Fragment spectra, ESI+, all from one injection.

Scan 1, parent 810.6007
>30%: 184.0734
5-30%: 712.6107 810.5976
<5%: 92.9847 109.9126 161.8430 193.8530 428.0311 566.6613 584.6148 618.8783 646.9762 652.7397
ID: PC 38:4, C46H84NO8P, [M+H]+; phosphatidylcholine by its class-specific fragments. It comes off at 20.1 min.
Peak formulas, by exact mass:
- 184.0734 C5H15NO4P+
- 584.6148 C41H78N+
- 810.5976 C46H85NO8P+ (precursor)

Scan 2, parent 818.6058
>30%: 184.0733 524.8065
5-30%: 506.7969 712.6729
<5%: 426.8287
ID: Level 3: PC O-40:7 | C48H84NO7P | [M+H]+. It comes off at 21.4 min.
Peak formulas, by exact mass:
- 184.0733 C5H15NO4P+

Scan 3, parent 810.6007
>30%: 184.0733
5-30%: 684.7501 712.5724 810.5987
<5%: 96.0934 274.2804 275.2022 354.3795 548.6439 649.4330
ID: PC 38:4, C46H84NO8P, [M+H]+; phosphatidylcholine by its class-specific fragments. Sum composition; the individual chains are not resolved. It comes off at 19.5 min.
Peak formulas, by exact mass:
- 184.0733 C5H15NO4P+
- 810.5987 C46H85NO8P+ (precursor)

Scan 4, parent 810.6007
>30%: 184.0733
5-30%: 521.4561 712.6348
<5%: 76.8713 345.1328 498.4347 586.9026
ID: Fragments are those of a phosphatidylcholine. Mass fits PC 38:4, C46H84NO8P, as [M+H]+. Sum composition; the individual chains are not resolved. It comes off at 20.0 min.
Peak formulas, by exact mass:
- 184.0733 C5H15NO4P+
- 521.4561 C33H61O4+

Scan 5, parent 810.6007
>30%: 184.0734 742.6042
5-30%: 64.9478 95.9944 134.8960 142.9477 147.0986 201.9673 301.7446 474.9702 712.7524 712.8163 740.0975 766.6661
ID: phosphatidylcholine; PC 38:4; C46H84NO8P; [M+H]+. It comes off at 21.4 min.
Peak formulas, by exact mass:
- 184.0734 C5H15NO4P+

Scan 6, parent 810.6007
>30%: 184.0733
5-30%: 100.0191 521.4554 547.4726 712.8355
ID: Level 3: PC 38:4 | C46H84NO8P | [M+H]+. It comes off at 20.1 min.
Peak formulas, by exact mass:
- 184.0733 C5H15NO4P+
- 521.4554 C33H61O4+
- 547.4726 C35H63O4+

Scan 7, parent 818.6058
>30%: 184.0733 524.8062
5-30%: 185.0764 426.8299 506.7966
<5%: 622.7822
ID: ether phosphatidylcholine; PC O-40:7; C48H84NO7P; [M+H]+. It comes off at 20.8 min.
Peak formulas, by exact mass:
- 184.0733 C5H15NO4P+

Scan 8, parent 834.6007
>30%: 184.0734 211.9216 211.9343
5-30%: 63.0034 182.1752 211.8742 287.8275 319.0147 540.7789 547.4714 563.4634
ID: PC 40:6, C48H84NO8P, [M+H]+; phosphatidylcholine by its class-specific fragments. Sum composition; the individual chains are not resolved. It comes off at 20.3 min.
Peak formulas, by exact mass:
- 184.0734 C5H15NO4P+
- 547.4714 C35H63O4+

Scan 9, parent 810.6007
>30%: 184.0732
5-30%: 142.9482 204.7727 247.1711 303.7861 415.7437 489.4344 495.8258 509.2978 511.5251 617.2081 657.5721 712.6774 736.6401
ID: [M+H]+ of PC 38:4, C46H84NO8P (rule-based lipid annotation). It comes off at 21.3 min.
Peak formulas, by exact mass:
- 184.0732 C5H15NO4P+
- 511.5251 C37H67+

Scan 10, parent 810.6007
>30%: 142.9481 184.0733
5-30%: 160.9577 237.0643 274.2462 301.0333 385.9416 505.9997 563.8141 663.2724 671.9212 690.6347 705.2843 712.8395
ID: Level 3: PC 38:4 | C46H84NO8P | [M+H]+. It comes off at 21.2 min.
Peak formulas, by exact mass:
- 184.0733 C5H15NO4P+

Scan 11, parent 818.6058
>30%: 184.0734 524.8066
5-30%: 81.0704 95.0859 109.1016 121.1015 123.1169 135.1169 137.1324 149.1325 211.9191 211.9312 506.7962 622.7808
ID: Level 3: PC O-40:7 | C48H84NO7P | [M+H]+. It comes off at 20.9 min.
Peak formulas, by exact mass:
- 81.0704 C6H9+
- 95.0859 C7H11+
- 109.1016 C8H13+
- 121.1015 C9H13+
- 123.1169 C9H15+
- 135.1169 C10H15+
- 137.1324 C10H17+
- 149.1325 C11H17+
- 184.0734 C5H15NO4P+

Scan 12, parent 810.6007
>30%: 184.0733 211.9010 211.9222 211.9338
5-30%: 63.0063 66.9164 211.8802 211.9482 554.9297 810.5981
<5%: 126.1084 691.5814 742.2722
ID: PC 38:4, C46H84NO8P, [M+H]+; phosphatidylcholine by its class-specific fragments. Only the total of carbons and double bonds is known. It comes off at 19.8 min.
Peak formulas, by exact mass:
- 184.0733 C5H15NO4P+
- 691.5814 C43H80O4P+
- 810.5981 C46H85NO8P+ (precursor)

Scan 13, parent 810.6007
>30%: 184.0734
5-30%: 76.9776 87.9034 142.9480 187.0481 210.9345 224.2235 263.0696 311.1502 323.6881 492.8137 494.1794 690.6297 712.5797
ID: Level 3: PC 38:4 | C46H84NO8P | [M+H]+. It comes off at 21.3 min.
Peak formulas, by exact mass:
- 184.0734 C5H15NO4P+
- 263.0696 C17H11O3+
- 712.5797 C45H79NO3P+ (CH6O5 lost)

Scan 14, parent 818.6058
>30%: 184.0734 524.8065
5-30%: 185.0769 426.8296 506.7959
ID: [M+H]+ of PC O-40:7, C48H84NO7P (rule-based lipid annotation). It comes off at 20.6 min.
Peak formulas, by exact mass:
- 184.0734 C5H15NO4P+

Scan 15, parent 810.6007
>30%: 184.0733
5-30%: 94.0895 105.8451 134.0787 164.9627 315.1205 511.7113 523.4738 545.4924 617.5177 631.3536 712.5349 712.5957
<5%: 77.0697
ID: PC 38:4, C46H84NO8P, [M+H]+; phosphatidylcholine by its class-specific fragments. It comes off at 20.4 min.
Peak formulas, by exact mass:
- 184.0733 C5H15NO4P+
- 315.1205 C11H24O8P+
- 523.4738 C33H63O4+
- 545.4924 C36H65O3+

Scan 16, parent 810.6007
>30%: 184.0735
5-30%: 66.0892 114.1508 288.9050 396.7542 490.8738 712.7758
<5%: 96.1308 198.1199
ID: Fragments are those of a phosphatidylcholine. Mass fits PC 38:4, C46H84NO8P, as [M+H]+. It comes off at 20.5 min.
Peak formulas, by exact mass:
- 184.0735 C5H15NO4P+

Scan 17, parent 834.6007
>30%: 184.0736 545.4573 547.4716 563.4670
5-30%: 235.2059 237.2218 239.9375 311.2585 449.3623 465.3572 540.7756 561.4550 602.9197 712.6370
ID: Fragments are those of a phosphatidylcholine. Mass fits PC 40:6, C48H84NO8P, as [M+H]+. It comes off at 21.0 min.
Peak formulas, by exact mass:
- 184.0736 C5H15NO4P+
- 235.2059 C16H27O+
- 237.2218 C16H29O+
- 311.2585 C19H35O3+
- 449.3623 C28H49O4+
- 465.3572 C28H49O5+
- 545.4573 C35H61O4+
- 547.4716 C35H63O4+
- 563.4670 C35H63O5+
- 712.6370 C47H84O4+•

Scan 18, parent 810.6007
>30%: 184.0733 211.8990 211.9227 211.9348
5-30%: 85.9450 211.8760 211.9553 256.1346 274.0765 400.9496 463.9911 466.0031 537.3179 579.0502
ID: phosphatidylcholine; PC 38:4; C46H84NO8P; [M+H]+. It comes off at 21.1 min.
Peak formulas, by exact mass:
- 184.0733 C5H15NO4P+

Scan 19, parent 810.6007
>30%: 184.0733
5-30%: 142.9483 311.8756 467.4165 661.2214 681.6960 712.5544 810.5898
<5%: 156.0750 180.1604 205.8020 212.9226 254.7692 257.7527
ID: Level 3: PC 38:4 | C46H84NO8P | [M+H]+. Only the total of carbons and double bonds is known. It comes off at 21.0 min.
Peak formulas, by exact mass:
- 184.0733 C5H15NO4P+
- 712.5544 C45H77O4P+•

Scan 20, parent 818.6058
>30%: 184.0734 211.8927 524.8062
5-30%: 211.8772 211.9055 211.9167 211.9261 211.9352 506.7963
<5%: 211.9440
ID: ether phosphatidylcholine; PC O-40:7; C48H84NO7P; [M+H]+. It comes off at 21.3 min.
Peak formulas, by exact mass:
- 184.0734 C5H15NO4P+

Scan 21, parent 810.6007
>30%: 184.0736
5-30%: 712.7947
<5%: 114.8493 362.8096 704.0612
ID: PC 38:4, C46H84NO8P, [M+H]+; phosphatidylcholine by its class-specific fragments. Sum composition; the individual chains are not resolved. It comes off at 19.9 min.
Peak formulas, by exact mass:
- 184.0736 C5H15NO4P+

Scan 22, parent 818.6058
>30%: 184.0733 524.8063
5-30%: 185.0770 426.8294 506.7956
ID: ether phosphatidylcholine; PC O-40:7; C48H84NO7P; [M+H]+. It comes off at 20.8 min.
Peak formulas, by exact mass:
- 184.0733 C5H15NO4P+

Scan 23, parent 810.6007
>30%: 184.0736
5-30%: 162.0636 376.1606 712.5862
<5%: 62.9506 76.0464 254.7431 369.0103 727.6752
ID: Lipid: PC 38:4 (C46H84NO8P, [M+H]+). It comes off at 20.0 min.
Peak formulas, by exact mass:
- 184.0736 C5H15NO4P+

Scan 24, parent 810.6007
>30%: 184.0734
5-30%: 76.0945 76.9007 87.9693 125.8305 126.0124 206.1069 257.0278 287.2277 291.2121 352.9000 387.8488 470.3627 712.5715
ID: phosphatidylcholine; PC 38:4; C46H84NO8P; [M+H]+. It comes off at 20.7 min.
Peak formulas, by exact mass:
- 184.0734 C5H15NO4P+
- 470.3627 C30H48NO3+

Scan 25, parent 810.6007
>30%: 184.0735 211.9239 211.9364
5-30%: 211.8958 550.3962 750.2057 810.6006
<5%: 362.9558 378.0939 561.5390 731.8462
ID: phosphatidylcholine; PC 38:4; C46H84NO8P; [M+H]+. It comes off at 20.2 min.
Peak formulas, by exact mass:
- 184.0735 C5H15NO4P+
- 810.6006 C46H85NO8P+ (precursor)

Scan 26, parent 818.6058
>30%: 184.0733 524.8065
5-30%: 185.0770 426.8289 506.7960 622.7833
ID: ether phosphatidylcholine; PC O-40:7; C48H84NO7P; [M+H]+. It comes off at 20.7 min.
Peak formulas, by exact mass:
- 184.0733 C5H15NO4P+

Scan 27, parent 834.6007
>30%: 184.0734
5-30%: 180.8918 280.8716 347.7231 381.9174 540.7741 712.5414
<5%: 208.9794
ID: Lipid: PC 40:6 (C48H84NO8P, [M+H]+). It comes off at 20.0 min.
Peak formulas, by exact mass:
- 184.0734 C5H15NO4P+

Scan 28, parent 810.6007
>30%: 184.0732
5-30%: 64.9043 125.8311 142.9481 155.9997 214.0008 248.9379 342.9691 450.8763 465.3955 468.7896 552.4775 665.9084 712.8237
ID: Fragments are those of a phosphatidylcholine. Mass fits PC 38:4, C46H84NO8P, as [M+H]+. It comes off at 21.0 min.
Peak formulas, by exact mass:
- 184.0732 C5H15NO4P+
- 465.3955 C29H53O4+
- 552.4775 C37H62NO2+

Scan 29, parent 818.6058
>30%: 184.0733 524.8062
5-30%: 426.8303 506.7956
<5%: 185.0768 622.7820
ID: ether phosphatidylcholine; PC O-40:7; C48H84NO7P; [M+H]+. Only the total of carbons and double bonds is known. It comes off at 21.0 min.
Peak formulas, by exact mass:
- 184.0733 C5H15NO4P+

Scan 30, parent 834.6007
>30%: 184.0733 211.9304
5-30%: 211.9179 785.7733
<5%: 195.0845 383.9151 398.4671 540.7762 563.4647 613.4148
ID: [M+H]+ of PC 40:6, C48H84NO8P (rule-based lipid annotation). It comes off at 20.7 min.
Peak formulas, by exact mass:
- 184.0733 C5H15NO4P+

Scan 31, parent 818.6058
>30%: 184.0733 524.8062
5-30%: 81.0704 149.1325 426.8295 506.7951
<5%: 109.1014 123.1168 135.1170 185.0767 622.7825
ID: Level 3: PC O-40:7 | C48H84NO7P | [M+H]+. It comes off at 21.0 min.
Peak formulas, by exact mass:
- 81.0704 C6H9+
- 109.1014 C8H13+
- 123.1168 C9H15+
- 135.1170 C10H15+
- 149.1325 C11H17+
- 184.0733 C5H15NO4P+

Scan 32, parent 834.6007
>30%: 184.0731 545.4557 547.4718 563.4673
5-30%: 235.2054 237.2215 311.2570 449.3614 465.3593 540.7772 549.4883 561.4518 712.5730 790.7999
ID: Lipid: PC 40:6 (C48H84NO8P, [M+H]+). It comes off at 20.8 min.
Peak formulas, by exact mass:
- 184.0731 C5H15NO4P+
- 235.2054 C16H27O+
- 237.2215 C16H29O+
- 545.4557 C35H61O4+
- 547.4718 C35H63O4+
- 549.4883 C35H65O4+
- 561.4518 C35H61O5+
- 563.4673 C35H63O5+

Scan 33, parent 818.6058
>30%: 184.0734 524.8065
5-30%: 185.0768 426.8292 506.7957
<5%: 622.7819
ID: [M+H]+ of PC O-40:7, C48H84NO7P (rule-based lipid annotation). It comes off at 20.7 min.
Peak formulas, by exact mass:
- 184.0734 C5H15NO4P+

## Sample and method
Sample origin: Saccharomyces cerevisiae
Instrument: Q Exactive
Method: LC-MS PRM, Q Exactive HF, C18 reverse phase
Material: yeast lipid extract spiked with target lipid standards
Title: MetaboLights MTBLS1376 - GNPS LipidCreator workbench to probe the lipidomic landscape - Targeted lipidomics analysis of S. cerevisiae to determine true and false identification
